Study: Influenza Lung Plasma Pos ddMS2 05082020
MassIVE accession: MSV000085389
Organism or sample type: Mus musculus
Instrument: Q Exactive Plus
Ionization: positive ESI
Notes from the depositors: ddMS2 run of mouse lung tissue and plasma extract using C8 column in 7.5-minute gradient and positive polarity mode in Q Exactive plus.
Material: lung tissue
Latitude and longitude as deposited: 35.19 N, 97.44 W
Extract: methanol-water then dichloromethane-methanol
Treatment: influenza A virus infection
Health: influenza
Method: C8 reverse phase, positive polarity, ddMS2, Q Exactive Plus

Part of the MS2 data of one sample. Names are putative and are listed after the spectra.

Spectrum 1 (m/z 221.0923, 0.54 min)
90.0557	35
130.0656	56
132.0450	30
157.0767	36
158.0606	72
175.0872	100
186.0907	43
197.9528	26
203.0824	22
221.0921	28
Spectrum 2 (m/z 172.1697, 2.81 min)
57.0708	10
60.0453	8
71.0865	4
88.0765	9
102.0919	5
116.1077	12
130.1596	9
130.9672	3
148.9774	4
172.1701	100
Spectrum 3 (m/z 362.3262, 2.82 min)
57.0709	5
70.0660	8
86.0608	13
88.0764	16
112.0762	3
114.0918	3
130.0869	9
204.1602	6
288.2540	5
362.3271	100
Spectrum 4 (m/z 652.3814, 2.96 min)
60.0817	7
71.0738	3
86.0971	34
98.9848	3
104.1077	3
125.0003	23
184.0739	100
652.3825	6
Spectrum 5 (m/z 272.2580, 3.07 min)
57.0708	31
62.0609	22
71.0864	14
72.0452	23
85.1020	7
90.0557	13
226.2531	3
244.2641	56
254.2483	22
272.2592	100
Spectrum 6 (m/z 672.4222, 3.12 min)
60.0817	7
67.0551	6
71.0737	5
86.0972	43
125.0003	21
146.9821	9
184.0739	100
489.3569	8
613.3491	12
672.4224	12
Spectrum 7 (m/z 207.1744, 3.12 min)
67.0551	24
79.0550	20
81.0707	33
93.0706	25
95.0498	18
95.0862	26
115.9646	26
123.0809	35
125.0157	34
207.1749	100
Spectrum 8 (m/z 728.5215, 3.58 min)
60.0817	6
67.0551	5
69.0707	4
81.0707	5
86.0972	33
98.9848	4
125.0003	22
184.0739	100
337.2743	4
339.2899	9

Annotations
1 (221.0923): Best ion formula, uncertain: C11H13N2O3+.
Assigned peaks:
- 221.0921 C11H13N2O3+ (precursor)
- 203.0824 C11H11N2O2+ (H2O lost)
- 175.0872 C10H11N2O+ (CH2O2 lost)
- 158.0606 C10H8NO+ (CH5NO2 lost)
- 157.0767 C10H9N2+ (CH2O2 + H2O lost)
- 132.0450 C8H6NO+ (C3H7NO2 lost)
- 130.0656 C9H8N+ (C2H5NO3 lost)
- 90.0557 C3H8NO2+
Chance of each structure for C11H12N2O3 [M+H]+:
- Oxindolylalanine, NC(CC1C(=O)Nc2ccccc21)C(=O)O (0.30)
- 2-amino-3-(3-hydroxyindol-3-yl)propanoic acid, NC(CC1(O)C=Nc2ccccc21)C(=O)O (0.04)
- not listed (0.66)
2 (172.1697): C10H22NO+; most likely C10H21NO as [M+H]+. No structure assigned.
Assigned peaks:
- 172.1701 C10H22NO+ (precursor)
- 130.1596 C8H20N+ (C2H2O lost)
- 116.1077 C6H14NO+ (C4H8 lost)
- 102.0919 C5H12NO+ (C5H10 lost)
- 88.0765 C4H10NO+ (C6H12 lost)
- 71.0865 C5H11+
- 60.0453 C2H6NO+
- 57.0708 C4H9+
3 (362.3262): Composition C20H44NO4+; not identified further.
Assigned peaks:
- 362.3271 C20H44NO4+ (precursor)
- 288.2540 C16H34NO3+ (C4H10O lost)
- 204.1602 C10H22NO3+
- 130.0869 C6H12NO2+
- 114.0918 C6H12NO+
- 112.0762 C6H10NO+
- 88.0764 C4H10NO+
- 86.0608 C4H8NO+
- 70.0660 C4H8N+
- 57.0709 C4H9+
4 (652.3814): Best ion formula, uncertain: C31H59NO11P+.
Assigned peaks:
- 652.3825 C31H59NO11P+ (precursor)
- 184.0739 C5H15NO4P+
- 125.0003 C2H6O4P+
- 86.0971 C5H12N+
- 60.0817 C3H10N+
5 (272.2580): C16H34NO2+; most likely C16H33NO2 as [M+H]+. No structure assigned.
Assigned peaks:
- 272.2592 C16H34NO2+ (precursor)
- 254.2483 C16H32NO+ (H2O lost)
- 244.2641 C15H34NO+ (CO lost)
- 226.2531 C15H32N+ (CH2O2 lost)
- 90.0557 C3H8NO2+
- 85.1020 C6H13+
- 72.0452 C3H6NO+
- 71.0864 C5H11+
- 62.0609 C2H8NO+
- 57.0708 C4H9+
6 (672.4222): Composition C35H63NO9P+; not identified further. Class: Glycerophospholipids.
Assigned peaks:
- 672.4224 C35H63NO9P+ (precursor)
- 184.0739 C5H15NO4P+
- 125.0003 C2H6O4P+
- 86.0972 C5H12N+
- 67.0551 C5H7+
- 60.0817 C3H10N+
7 (207.1744): Composition C14H23O+; not identified further.
Assigned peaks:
- 207.1749 C14H23O+ (precursor)
- 123.0809 C8H11O+ (C6H12 lost)
- 95.0862 C7H11+
- 95.0498 C6H7O+
- 93.0706 C7H9+
- 81.0707 C6H9+
- 79.0550 C6H7+
- 67.0551 C5H7+
Chance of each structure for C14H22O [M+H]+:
- tetradeca-3,5,7-trien-2-one, CCCCCCC=CC=CC=CC(C)=O (0.13)
- not listed (0.87)
8 (728.5215): Composition C38H76NNaO8P+; not identified further. Class: Glycerophospholipids. This ion alone may not settle the call.
Assigned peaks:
- 86.0972 C5H12N+
- 81.0707 C6H9+
- 67.0551 C5H7+
- 60.0817 C3H10N+
